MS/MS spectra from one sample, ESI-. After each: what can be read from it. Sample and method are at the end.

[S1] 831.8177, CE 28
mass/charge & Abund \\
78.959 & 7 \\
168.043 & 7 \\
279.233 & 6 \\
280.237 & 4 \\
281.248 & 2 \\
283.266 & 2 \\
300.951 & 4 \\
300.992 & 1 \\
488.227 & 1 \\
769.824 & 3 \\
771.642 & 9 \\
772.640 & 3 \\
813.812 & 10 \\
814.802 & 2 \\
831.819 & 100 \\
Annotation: No annotation. Observed at 575 s.

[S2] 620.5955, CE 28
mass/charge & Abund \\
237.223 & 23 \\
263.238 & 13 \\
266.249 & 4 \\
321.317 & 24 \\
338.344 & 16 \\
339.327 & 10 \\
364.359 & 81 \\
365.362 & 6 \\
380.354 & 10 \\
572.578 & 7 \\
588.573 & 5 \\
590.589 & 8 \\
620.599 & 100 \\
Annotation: Unassigned. Observed at 566 s.

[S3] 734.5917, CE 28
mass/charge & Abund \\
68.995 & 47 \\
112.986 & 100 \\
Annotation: Ion formula C42H81NNaO7-; adduct and structure open. Another ion of the same compound would help confirm this. (p = 0.97). Observed at 566 s.
Annotated peaks: 112.986 C2H2NaO4-

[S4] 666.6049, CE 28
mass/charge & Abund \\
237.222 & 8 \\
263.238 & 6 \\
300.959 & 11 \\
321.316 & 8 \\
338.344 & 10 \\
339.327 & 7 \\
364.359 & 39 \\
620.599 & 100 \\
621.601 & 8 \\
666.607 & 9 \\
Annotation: Ion formula C41H80NO5-; adduct and structure open. Class: Sphingolipids. (p = 1.00). Observed at 568 s.
Annotated peaks: 237.222 C16H29O- | 263.238 C18H31O- | 321.316 C22H41O- | 338.344 C22H44NO- | 339.327 C22H43O2- | 364.359 C24H46NO- | 620.599 C40H78NO3- | 666.607 C41H80NO5- (precursor)

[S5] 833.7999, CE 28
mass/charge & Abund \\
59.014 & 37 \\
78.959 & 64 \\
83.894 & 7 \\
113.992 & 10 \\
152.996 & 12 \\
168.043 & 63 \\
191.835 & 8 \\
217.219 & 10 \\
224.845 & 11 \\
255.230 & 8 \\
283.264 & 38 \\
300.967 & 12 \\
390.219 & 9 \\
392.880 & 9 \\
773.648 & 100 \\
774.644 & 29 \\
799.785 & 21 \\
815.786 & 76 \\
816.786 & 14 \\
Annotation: No annotation. Observed at 563 s.

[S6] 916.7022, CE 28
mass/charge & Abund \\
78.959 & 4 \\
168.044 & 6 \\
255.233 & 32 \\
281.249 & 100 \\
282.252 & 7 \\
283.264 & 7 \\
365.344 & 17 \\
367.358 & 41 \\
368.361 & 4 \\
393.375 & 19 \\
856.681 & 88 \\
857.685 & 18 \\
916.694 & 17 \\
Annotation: Level 3: PC 42:1 | C50H98NO8P | [M+HCOO]-. Sum composition; the individual chains are not resolved. Observed at 569 s.
Annotated peaks: 78.959 O3P- | 168.044 C4H11NO4P- | 255.233 C16H31O2- | 281.249 C18H33O2- | 283.264 C18H35O2- | 365.344 C24H45O2- | 367.358 C24H47O2- | 393.375 C26H49O2- | 856.681 C49H95NO8P- | 916.694 C51H99NO10P- (precursor)

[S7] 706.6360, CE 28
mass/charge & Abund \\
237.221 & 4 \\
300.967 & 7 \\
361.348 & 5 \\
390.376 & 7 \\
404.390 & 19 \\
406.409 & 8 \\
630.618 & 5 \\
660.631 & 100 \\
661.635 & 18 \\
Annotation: Ion formula C44H84NO5-; adduct and structure open. Class: Sphingolipids. (p = 1.00). Observed at 567 s.
Annotated peaks: 361.348 C25H45O- | 390.376 C26H48NO- | 404.390 C27H50NO- | 630.618 C42H80NO2- | 660.631 C43H82NO3-

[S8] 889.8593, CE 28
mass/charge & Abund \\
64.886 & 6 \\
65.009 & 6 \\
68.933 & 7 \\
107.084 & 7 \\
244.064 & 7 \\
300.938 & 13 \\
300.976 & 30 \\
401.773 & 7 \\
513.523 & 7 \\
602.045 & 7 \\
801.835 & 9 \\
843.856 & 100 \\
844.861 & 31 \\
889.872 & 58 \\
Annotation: Not annotated. Observed at 584 s.

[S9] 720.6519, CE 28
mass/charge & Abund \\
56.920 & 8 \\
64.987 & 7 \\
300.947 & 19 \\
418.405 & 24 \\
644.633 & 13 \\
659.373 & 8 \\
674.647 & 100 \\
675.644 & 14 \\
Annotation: Ion formula C45H86NO5-; adduct and structure open. Class: Sphingolipids. (p = 1.00). Observed at 574 s.
Annotated peaks: 64.987 HO4- | 418.405 C28H52NO- | 674.647 C44H84NO3-

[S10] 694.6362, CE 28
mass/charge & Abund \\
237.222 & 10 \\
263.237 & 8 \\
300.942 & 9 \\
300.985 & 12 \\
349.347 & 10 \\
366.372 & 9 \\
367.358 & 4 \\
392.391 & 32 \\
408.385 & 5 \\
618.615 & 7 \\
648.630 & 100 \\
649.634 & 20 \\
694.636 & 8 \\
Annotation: Ion formula C43H84NO5-; adduct and structure open. Class: Sphingolipids. (p = 1.00). Observed at 578 s.
Annotated peaks: 237.222 C16H29O- | 349.347 C24H45O- | 367.358 C24H47O2- | 392.391 C26H50NO- | 408.385 C26H50NO2- | 648.630 C42H82NO3- | 694.636 C43H84NO5- (precursor)

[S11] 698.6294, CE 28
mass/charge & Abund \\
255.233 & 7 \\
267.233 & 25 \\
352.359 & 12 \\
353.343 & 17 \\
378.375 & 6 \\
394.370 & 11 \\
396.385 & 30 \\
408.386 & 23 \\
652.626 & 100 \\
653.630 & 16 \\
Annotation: Ion formula C42H84NO6-; adduct and structure open. (p = 1.00). Observed at 564 s.
Annotated peaks: 255.233 C16H31O2- | 267.233 C17H31O2- | 352.359 C23H46NO- | 353.343 C23H45O2- | 378.375 C25H48NO- | 394.370 C25H48NO2- | 396.385 C25H50NO2- | 408.386 C26H50NO2- | 652.626 C41H82NO4-

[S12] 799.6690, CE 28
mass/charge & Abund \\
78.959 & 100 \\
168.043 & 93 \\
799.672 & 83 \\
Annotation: Ion formula C46H92N2O6P-; adduct and structure open. Another ion of the same compound would help confirm this. (p = 0.96). Observed at 562 s.
Annotated peaks: 78.959 O3P- | 168.043 C4H11NO4P- | 799.672 C46H92N2O6P- (precursor)

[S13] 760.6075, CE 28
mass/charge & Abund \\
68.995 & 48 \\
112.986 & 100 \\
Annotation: Ion formula C44H83NNaO7-; adduct and structure open. Another ion of the same compound would help confirm this. (p = 0.96). Observed at 563 s.
Annotated peaks: 112.986 C2H2NaO4-

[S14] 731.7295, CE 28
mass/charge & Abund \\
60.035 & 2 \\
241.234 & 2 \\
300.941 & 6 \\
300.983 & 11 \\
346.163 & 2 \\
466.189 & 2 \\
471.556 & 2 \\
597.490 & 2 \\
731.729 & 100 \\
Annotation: No annotation. Observed at 570 s.

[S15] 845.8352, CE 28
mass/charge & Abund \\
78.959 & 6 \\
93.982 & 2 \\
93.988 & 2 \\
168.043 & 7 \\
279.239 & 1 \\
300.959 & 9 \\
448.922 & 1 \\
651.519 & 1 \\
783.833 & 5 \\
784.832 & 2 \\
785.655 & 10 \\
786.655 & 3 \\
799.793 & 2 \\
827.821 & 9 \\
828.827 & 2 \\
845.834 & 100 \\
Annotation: Unassigned. Observed at 576 s.

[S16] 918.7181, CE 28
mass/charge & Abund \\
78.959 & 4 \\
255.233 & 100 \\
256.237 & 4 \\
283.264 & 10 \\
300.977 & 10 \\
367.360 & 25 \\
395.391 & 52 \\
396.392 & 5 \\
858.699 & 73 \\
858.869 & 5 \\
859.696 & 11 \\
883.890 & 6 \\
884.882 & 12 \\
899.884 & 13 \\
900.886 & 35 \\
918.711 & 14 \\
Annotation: [M+HCOO]- of PC 16:0_26:0, C50H100NO8P (rule-based lipid annotation). The spectrum gives chain length, not branching or attachment site. Observed at 578 s.
Annotated peaks: 78.959 O3P- | 255.233 C16H31O2- | 283.264 C18H35O2- | 367.360 C24H47O2- | 395.391 C26H51O2- | 858.699 C49H97NO8P- | 918.711 C51H101NO10P- (precursor)

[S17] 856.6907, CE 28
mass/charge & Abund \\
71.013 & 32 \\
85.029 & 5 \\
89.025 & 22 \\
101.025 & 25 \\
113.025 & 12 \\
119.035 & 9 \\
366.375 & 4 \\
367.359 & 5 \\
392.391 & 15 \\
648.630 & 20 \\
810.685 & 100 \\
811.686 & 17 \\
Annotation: Ion formula C49H94NO10-; adduct and structure open. (p = 0.99). Observed at 563 s.
Annotated peaks: 71.013 C3H3O2- | 85.029 C4H5O2- | 89.025 C3H5O3- | 101.025 C4H5O3- | 113.025 C5H5O3- | 119.035 C4H7O4- | 366.375 C24H48NO- | 367.359 C24H47O2- | 392.391 C26H50NO- | 648.630 C42H82NO3- | 810.685 C48H92NO8-

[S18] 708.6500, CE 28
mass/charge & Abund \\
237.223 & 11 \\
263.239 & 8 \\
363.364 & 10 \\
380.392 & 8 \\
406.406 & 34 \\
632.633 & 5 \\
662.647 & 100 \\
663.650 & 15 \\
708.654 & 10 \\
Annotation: Ion formula C44H86NO5-; adduct and structure open. Class: Sphingolipids. (p = 1.00). Observed at 577 s.
Annotated peaks: 237.223 C16H29O- | 263.239 C18H31O- | 363.364 C25H47O- | 380.392 C25H50NO- | 406.406 C27H52NO- | 662.647 C43H84NO3- | 708.654 C44H86NO5- (precursor)

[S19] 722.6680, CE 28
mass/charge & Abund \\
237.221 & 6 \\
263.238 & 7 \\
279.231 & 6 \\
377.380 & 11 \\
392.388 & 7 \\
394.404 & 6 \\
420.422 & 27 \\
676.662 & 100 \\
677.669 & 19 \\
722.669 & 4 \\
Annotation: Ion formula C45H88NO5-; adduct and structure open. Class: Sphingolipids. (p = 1.00). Observed at 583 s.
Annotated peaks: 263.238 C18H31O- | 377.380 C26H49O- | 394.404 C26H52NO- | 420.422 C28H54NO- | 676.662 C44H86NO3- | 722.669 C45H88NO5- (precursor)

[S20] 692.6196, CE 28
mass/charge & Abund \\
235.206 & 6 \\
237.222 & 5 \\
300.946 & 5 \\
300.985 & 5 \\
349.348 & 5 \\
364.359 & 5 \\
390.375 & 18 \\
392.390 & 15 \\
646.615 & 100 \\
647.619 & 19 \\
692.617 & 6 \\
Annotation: Ion formula C43H82NO5-; adduct and structure open. Class: Sphingolipids. (p = 1.00). Observed at 570 s.
Annotated peaks: 235.206 C16H27O- | 237.222 C16H29O- | 349.348 C24H45O- | 364.359 C24H46NO- | 390.375 C26H48NO- | 392.390 C26H50NO- | 646.615 C42H80NO3- | 692.617 C43H82NO5- (precursor)

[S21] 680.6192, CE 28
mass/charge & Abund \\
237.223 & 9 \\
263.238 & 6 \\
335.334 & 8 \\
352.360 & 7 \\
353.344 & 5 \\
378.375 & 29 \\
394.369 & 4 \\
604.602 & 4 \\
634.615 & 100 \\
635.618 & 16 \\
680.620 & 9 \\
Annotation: Ion formula C42H82NO5-; adduct and structure open. (p = 1.00). Observed at 568 s.
Annotated peaks: 237.223 C16H29O- | 263.238 C18H31O- | 335.334 C23H43O- | 352.360 C23H46NO- | 353.344 C23H45O2- | 378.375 C25H48NO- | 394.369 C25H48NO2- | 634.615 C41H80NO3- | 680.620 C42H82NO5- (precursor)

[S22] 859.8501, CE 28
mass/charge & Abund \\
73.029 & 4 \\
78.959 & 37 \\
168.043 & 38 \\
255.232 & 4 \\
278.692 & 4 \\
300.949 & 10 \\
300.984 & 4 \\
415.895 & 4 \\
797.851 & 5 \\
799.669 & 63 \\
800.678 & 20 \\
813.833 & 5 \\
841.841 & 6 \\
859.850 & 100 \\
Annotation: No confident match or formula. Observed at 579 s.

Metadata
Organism: Mus musculus
MS platform: Thermo Q Exactive HF hybrid Orbitrap
Study design: Lipidomics of liver from wild-type and Cyp2c44 knockout mice on standard chow, testing whether loss of the epoxygenase changes hepatic lipid and fatty acid levels. Liver homogenates were analysed in positive and negative ionisation modes.
Preparation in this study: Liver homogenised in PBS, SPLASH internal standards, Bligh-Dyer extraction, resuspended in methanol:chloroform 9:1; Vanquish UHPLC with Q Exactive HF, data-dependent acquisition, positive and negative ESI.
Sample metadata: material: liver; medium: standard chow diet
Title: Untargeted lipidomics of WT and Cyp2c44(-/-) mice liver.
